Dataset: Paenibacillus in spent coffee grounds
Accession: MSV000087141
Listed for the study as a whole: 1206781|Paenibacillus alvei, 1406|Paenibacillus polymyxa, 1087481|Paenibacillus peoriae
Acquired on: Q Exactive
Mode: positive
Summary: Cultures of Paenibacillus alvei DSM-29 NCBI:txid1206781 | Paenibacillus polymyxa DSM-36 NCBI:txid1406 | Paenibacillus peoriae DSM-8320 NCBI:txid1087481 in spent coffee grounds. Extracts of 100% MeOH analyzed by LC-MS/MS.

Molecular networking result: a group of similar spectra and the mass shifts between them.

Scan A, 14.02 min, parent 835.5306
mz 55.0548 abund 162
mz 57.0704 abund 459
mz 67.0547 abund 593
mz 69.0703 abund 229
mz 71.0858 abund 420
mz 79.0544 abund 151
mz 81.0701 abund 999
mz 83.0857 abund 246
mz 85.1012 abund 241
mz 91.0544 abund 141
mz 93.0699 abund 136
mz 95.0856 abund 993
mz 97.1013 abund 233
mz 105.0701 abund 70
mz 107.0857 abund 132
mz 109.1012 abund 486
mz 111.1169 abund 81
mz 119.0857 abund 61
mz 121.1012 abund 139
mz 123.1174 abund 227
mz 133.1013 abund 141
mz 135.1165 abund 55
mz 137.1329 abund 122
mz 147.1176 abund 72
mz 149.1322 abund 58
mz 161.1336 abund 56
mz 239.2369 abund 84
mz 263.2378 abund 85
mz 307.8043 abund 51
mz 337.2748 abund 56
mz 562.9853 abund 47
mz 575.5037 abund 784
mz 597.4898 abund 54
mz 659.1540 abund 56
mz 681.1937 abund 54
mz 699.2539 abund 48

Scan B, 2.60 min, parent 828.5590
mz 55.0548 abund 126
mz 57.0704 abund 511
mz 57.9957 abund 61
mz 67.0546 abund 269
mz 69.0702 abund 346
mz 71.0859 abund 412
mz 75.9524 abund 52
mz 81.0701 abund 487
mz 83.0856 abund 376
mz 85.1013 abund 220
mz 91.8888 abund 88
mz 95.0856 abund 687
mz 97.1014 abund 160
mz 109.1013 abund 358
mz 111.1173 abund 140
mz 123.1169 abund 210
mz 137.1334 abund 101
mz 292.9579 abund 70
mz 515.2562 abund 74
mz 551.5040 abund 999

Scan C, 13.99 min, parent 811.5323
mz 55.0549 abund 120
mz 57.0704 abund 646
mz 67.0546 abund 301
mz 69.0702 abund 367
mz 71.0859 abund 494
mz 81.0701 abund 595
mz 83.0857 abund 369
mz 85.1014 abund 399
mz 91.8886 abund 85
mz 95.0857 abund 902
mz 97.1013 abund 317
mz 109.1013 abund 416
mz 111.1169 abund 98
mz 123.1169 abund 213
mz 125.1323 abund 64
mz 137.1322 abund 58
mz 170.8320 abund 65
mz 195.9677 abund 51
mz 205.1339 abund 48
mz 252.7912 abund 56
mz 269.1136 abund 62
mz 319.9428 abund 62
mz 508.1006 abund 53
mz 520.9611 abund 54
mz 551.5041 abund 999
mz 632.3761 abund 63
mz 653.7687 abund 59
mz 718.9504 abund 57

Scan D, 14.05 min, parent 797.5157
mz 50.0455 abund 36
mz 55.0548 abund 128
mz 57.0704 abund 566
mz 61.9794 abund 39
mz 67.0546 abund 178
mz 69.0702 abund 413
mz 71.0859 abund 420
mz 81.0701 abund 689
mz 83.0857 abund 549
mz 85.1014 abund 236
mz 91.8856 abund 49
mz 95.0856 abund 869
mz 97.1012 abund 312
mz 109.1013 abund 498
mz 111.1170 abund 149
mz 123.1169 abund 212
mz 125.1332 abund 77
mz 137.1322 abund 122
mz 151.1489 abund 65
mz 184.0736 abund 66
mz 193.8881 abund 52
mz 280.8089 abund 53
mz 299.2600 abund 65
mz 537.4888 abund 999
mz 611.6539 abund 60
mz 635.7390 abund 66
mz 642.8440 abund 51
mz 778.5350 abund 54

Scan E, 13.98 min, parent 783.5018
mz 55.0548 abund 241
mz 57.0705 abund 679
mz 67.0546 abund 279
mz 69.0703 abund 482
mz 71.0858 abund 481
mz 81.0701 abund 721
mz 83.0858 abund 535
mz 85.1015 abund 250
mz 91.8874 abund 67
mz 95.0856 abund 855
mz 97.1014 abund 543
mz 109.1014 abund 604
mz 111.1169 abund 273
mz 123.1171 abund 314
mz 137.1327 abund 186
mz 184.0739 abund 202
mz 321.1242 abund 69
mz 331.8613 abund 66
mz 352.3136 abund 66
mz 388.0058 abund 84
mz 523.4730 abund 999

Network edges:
D = E +CH2 (14.0139)
C = E +C2H4 (28.0306)
B = E +C2H7N (45.0572)
A = E +C4H4 (52.0289)

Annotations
E: Lipid PI 30:0 (C39H75O13P, [M+H]+); chains and positions are not fixed. (p = 0.92)
D: Lipid PI 31:0 (C40H77O13P, [M+H]+); chains and positions are not fixed. (p = 0.97)
C: Ion C41H80O13P+, likely [M+H]+ of C41H79O13P; structure open. (p = 0.96)
B: Lipid: PI 32:0 (C41H79O13P, [M+NH4]+). Sum composition; the individual chains are not resolved.
A: Lipid PI 34:2 (C43H79O13P, [M+H]+); chains and positions are not fixed. (p = 0.93)
